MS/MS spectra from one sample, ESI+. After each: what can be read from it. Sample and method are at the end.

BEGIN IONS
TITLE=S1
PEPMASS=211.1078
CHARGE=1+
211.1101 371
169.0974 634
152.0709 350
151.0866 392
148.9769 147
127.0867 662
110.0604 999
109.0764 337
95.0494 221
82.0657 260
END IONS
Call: Fragments: 169.0974 C8H13N2O2+, 152.0709 C8H10NO2+, 151.0866 C8H11N2O+, 127.0867 C6H11N2O+, 110.0604 C6H8NO+, 109.0764 C6H9N2+. The ion is C10H15N2O3+. Confidence 0.99. Elutes at 68 s.

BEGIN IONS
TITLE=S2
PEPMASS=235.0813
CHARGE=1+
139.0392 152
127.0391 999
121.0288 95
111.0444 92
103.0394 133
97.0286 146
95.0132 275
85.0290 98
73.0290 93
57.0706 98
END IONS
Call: Fragment formulas: 139.0392 C7H7O3+, 127.0391 C6H7O3+, 103.0394 C4H7O3+, 97.0286 C5H5O2+, 95.0132 C5H3O2+, 85.0290 C4H5O2+. The ion is C9H15O7+. Confidence 0.91. Elutes at 69 s.

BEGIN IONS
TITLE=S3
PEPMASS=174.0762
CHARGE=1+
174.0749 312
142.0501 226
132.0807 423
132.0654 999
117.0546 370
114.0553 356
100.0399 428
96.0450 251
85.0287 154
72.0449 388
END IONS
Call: The ion is C7H12NO4+. Confidence 1.00. Elutes at 70 s.

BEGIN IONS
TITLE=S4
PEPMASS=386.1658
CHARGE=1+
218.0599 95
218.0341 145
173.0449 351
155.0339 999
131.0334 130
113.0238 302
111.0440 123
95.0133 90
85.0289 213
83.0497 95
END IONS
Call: Fragments: 173.0449 C7H9O5+, 155.0339 C7H7O4+, 131.0334 C5H7O4+, 113.0238 C5H5O3+, 111.0440 C6H7O2+, 85.0289 C4H5O2+. C14H28NO11+; most likely C14H24O11 as [M+NH4]+. No structure assigned. Likely class: Organooxygen compounds. Confidence 0.95. Elutes at 72 s.

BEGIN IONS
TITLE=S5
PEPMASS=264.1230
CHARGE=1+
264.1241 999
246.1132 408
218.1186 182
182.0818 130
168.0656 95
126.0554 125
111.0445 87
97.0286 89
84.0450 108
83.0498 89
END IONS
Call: Fragments: 246.1132 C14H16NO3+, 218.1186 C13H16NO2+, 182.0818 C9H12NO3+, 126.0554 C6H8NO2+. The ion is C14H18NO4+. Confidence 0.97. Elutes at 76 s.

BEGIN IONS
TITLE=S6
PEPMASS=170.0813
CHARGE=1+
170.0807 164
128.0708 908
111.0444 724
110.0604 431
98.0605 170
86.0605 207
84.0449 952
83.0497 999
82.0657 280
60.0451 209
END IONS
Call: Fragment formulas: 128.0708 C6H10NO2+, 111.0444 C6H7O2+, 84.0449 C4H6NO+, 83.0497 C5H7O+. The ion is C8H12NO3+. May be an in-source fragment. Confidence 1.00. Elutes at 80 s.

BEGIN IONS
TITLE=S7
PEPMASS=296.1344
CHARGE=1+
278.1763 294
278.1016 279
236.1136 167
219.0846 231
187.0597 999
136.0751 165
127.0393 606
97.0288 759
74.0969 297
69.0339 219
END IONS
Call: Main product ions: 236.1136 C9H18NO6+, 187.0597 C8H11O5+, 127.0393 C6H7O3+, 97.0288 C5H5O2+, 69.0339 C4H5O+. The ion is C11H22NO8+. Confidence 1.00. Elutes at 81 s.

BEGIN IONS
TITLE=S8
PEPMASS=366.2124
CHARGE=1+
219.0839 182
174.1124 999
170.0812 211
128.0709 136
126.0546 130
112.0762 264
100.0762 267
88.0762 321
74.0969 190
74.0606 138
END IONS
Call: Fragment formulas: 174.1124 C8H16NO3+, 112.0762 C6H10NO+, 100.0762 C5H10NO+, 88.0762 C4H10NO+. C16H32NO8+; most likely C16H31NO8 as [M+H]+. No structure assigned. Likely class: Organooxygen compounds. Confidence 0.95. Elutes at 82 s.

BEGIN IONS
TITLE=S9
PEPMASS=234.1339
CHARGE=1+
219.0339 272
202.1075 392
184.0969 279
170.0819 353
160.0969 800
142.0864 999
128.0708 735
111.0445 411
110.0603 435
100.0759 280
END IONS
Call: Assigned ions: 160.0969 C7H14NO3+, 142.0864 C7H12NO2+, 128.0708 C6H10NO2+, 110.0603 C6H8NO+. C10H20NO5+; most likely C10H19NO5 as [M+H]+. No structure assigned. Confidence 0.95. Elutes at 84 s.

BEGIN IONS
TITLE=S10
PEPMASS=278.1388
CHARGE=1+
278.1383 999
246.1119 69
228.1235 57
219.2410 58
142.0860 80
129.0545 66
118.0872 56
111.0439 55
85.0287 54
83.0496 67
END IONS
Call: Fragments: 246.1119 C14H16NO3+, 228.1235 C11H18NO4+, 142.0860 C7H12NO2+, 129.0545 C6H9O3+, 118.0872 C5H12NO2+, 83.0496 C5H7O+. The ion is C15H20NO4+. Confidence 0.93. Elutes at 86 s.

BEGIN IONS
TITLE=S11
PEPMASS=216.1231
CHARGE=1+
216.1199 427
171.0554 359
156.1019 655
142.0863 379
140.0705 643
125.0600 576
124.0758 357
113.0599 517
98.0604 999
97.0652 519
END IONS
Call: Peaks explained: 156.1019 C8H14NO2+, 140.0705 C7H10NO2+, 125.0600 C7H9O2+, 113.0599 C6H9O2+, 98.0604 C5H8NO+, 97.0652 C6H9O+. The ion is C10H18NO4+. Confidence 1.00. Elutes at 88 s.

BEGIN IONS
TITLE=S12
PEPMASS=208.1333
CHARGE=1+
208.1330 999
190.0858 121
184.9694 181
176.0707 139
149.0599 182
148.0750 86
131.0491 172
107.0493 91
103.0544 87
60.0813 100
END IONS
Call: Assigned ions: 149.0599 C9H9O2+, 148.0750 C9H10NO+, 131.0491 C9H7O+, 107.0493 C7H7O+, 103.0544 C8H7+, 60.0813 C3H10N+. The ion is C12H18NO2+. Confidence 1.00. Elutes at 90 s.

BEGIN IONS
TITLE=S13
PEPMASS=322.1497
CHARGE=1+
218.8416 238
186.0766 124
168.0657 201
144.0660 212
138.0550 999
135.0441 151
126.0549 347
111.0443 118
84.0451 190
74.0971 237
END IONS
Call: Fragments: 168.0657 C8H10NO3+, 144.0660 C6H10NO3+, 138.0550 C7H8NO2+, 126.0549 C6H8NO2+, 84.0451 C4H6NO+, 74.0971 C4H12N+. C13H24NO8+; most likely C13H23NO8 as [M+H]+. No structure assigned. Likely class: Organooxygen compounds. Confidence 0.92. Elutes at 92 s.

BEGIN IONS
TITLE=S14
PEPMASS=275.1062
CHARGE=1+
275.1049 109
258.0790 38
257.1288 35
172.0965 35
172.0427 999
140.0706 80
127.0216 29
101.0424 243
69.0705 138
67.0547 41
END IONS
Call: Assigned ions: 172.0427 C7H10NO2S+, 140.0706 C7H10NO2+, 101.0424 C5H9S+, 69.0705 C5H9+. Ion formula probably C11H19N2O4S+. Confidence 0.63. Elutes at 93 s.

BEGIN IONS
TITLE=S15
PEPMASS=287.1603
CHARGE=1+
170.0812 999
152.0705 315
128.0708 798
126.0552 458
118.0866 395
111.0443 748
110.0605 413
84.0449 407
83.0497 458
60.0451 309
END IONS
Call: Fragments: 170.0812 C8H12NO3+, 128.0708 C6H10NO2+, 111.0443 C6H7O2+, 83.0497 C5H7O+. The ion is C13H23N2O5+. Confidence 0.98. Elutes at 95 s.

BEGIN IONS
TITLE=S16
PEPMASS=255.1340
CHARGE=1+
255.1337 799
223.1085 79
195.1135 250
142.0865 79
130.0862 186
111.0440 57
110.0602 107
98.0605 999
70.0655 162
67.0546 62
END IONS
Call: Assigned ions: 195.1135 C10H15N2O2+, 142.0865 C7H12NO2+, 130.0862 C6H12NO2+, 110.0602 C6H8NO+, 98.0605 C5H8NO+, 70.0655 C4H8N+. C12H19N2O4+; most likely C12H18N2O4 as [M+H]+. No structure assigned. Likely class: Carboxylic acids and derivatives. Confidence 0.70. Elutes at 96 s.
Chance of each structure for C12H18N2O4 [M+H]+: COC(=O)C1CCCN1C(=O)C1CCCC(=O)N1, p=27%; none of these, p=73%

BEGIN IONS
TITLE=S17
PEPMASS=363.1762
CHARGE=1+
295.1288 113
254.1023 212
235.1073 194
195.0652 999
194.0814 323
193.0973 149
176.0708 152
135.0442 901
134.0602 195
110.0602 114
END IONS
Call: Fragments: 195.0652 C10H11O4+, 135.0442 C8H7O2+. C15H27N2O8+; most likely C15H26N2O8 as [M+H]+. No structure assigned. Likely class: Organooxygen compounds. Confidence 0.95. Elutes at 98 s.
Chance of each structure for C15H26N2O8 [M+H]+: COC(=O)C1(OC)CC(O)C(NC(C)=O)C(C(NC(C)=O)C(C)O)O1 (in silico), p=14%; none of these, p=86%

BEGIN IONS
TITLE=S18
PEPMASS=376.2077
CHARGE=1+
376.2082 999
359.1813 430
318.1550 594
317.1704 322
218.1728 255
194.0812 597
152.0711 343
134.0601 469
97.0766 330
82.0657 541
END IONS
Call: Assigned ions: 359.1813 C16H27N2O7+, 318.1550 C14H24NO7+, 194.0812 C10H12NO3+, 152.0711 C8H10NO2+, 134.0601 C8H8NO+, 82.0657 C5H8N+. Ion formula probably C16H30N3O7+. Confidence 0.84. Elutes at 100 s.

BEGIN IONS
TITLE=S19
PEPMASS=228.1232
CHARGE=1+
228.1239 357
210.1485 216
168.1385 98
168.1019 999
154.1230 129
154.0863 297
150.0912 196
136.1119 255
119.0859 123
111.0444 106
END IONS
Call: Fragment formulas: 168.1019 C9H14NO2+, 154.0863 C8H12NO2+, 150.0912 C9H12NO+, 136.1119 C9H14N+. The ion is C11H18NO4+. Confidence 1.00. Elutes at 101 s.

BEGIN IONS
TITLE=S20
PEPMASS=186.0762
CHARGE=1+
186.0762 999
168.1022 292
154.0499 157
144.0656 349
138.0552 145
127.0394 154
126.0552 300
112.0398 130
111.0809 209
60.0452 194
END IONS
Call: Peaks explained: 154.0499 C7H8NO3+, 144.0656 C6H10NO3+, 127.0394 C6H7O3+, 126.0552 C6H8NO2+, 111.0809 C7H11O+, 60.0452 C2H6NO+. The ion is C8H12NO4+. Confidence 1.00. Elutes at 103 s.

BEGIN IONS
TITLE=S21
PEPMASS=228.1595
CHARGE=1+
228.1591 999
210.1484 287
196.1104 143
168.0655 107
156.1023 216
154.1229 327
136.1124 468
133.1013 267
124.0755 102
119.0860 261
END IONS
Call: Main product ions: 210.1484 C12H20NO2+, 156.1023 C8H14NO2+, 154.1229 C9H16NO+, 136.1124 C9H14N+, 133.1013 C10H13+, 119.0860 C9H11+. C12H22NO3+; most likely C12H21NO3 as [M+H]+. No structure assigned. Confidence 0.91. Elutes at 107 s.

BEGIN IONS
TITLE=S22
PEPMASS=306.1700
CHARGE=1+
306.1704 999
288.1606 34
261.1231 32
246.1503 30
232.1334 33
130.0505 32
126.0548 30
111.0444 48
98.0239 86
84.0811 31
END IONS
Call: Fragment formulas: 111.0444 C6H7O2+, 98.0239 C4H4NO2+. The ion is C17H24NO4+. Confidence 0.97. Elutes at 107 s.

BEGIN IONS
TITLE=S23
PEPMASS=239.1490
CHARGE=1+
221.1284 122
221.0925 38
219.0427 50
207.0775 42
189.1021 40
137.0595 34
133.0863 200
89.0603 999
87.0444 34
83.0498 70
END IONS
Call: The ion is C10H23O6+. Likely class: Organooxygen compounds. May be an in-source fragment. Confidence 0.99. Elutes at 108 s.

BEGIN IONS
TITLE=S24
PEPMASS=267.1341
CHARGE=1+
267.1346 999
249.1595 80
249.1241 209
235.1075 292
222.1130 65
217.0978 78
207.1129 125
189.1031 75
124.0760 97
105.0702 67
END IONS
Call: Fragment formulas: 249.1241 C13H17N2O3+, 235.1075 C12H15N2O3+, 217.0978 C12H13N2O2+, 207.1129 C11H15N2O2+, 189.1031 C11H13N2O+, 124.0760 C7H10NO+. The ion is C13H19N2O4+. Confidence 0.91. Elutes at 109 s.

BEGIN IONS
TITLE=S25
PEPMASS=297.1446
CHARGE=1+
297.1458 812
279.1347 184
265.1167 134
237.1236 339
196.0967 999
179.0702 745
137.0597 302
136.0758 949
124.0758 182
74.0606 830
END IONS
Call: Peaks explained: 196.0967 C10H14NO3+, 136.0758 C8H10NO+, 74.0606 C3H8NO+. C14H21N2O5+; most likely C14H20N2O5 as [M+H]+. No structure assigned. Likely class: Carboxylic acids and derivatives. Confidence 0.95. Elutes at 109 s.

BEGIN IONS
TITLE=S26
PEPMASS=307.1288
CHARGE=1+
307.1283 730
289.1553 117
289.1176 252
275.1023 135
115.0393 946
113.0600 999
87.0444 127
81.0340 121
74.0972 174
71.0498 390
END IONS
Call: Peaks explained: 115.0393 C5H7O3+, 113.0600 C6H9O2+, 74.0972 C4H12N+, 71.0498 C4H7O+. The ion is C15H19N2O5+. Confidence 0.99. Elutes at 110 s.

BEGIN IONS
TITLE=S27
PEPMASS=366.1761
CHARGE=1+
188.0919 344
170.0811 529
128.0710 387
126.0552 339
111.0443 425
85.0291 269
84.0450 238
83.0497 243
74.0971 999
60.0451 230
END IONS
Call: Fragment formulas: 170.0811 C8H12NO3+, 74.0971 C4H12N+. C15H28NO9+; most likely C15H27NO9 as [M+H]+. No structure assigned. Likely class: Organooxygen compounds. Confidence 0.95. Elutes at 111 s.

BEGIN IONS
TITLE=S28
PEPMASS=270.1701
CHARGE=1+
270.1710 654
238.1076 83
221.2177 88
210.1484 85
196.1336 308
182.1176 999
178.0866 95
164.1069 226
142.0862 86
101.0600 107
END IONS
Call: Fragment formulas: 196.1336 C11H18NO2+, 182.1176 C10H16NO2+, 164.1069 C10H14NO+, 101.0600 C5H9O2+. The ion is C14H24NO4+. Confidence 0.97. Elutes at 112 s.

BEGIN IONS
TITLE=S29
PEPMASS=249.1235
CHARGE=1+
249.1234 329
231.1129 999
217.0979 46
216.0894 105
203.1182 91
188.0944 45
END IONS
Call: Peaks explained: 231.1129 C13H15N2O2+, 217.0979 C12H13N2O2+, 203.1182 C12H15N2O+. The ion is C13H17N2O3+. Confidence 1.00. Elutes at 114 s.

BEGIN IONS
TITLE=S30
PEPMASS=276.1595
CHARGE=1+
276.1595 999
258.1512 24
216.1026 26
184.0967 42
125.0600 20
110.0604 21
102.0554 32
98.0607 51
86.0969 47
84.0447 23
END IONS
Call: Fragments: 184.0967 C9H14NO3+, 102.0554 C4H8NO2+, 98.0607 C5H8NO+, 86.0969 C5H12N+. The ion is C16H22NO3+. Confidence 0.96. Elutes at 114 s.

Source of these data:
Source given for the study: environmental samples
Acquired on: Q Exactive HF
Preparation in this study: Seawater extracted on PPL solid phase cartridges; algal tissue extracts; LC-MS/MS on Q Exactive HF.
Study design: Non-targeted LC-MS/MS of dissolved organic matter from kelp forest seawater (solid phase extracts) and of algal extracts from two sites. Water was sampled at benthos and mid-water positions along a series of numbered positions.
Sample: material: seawater dissolved organic matter; water position: Mid_water; setting: kelp forest site 1; extract: PPL solid phase extraction
Project: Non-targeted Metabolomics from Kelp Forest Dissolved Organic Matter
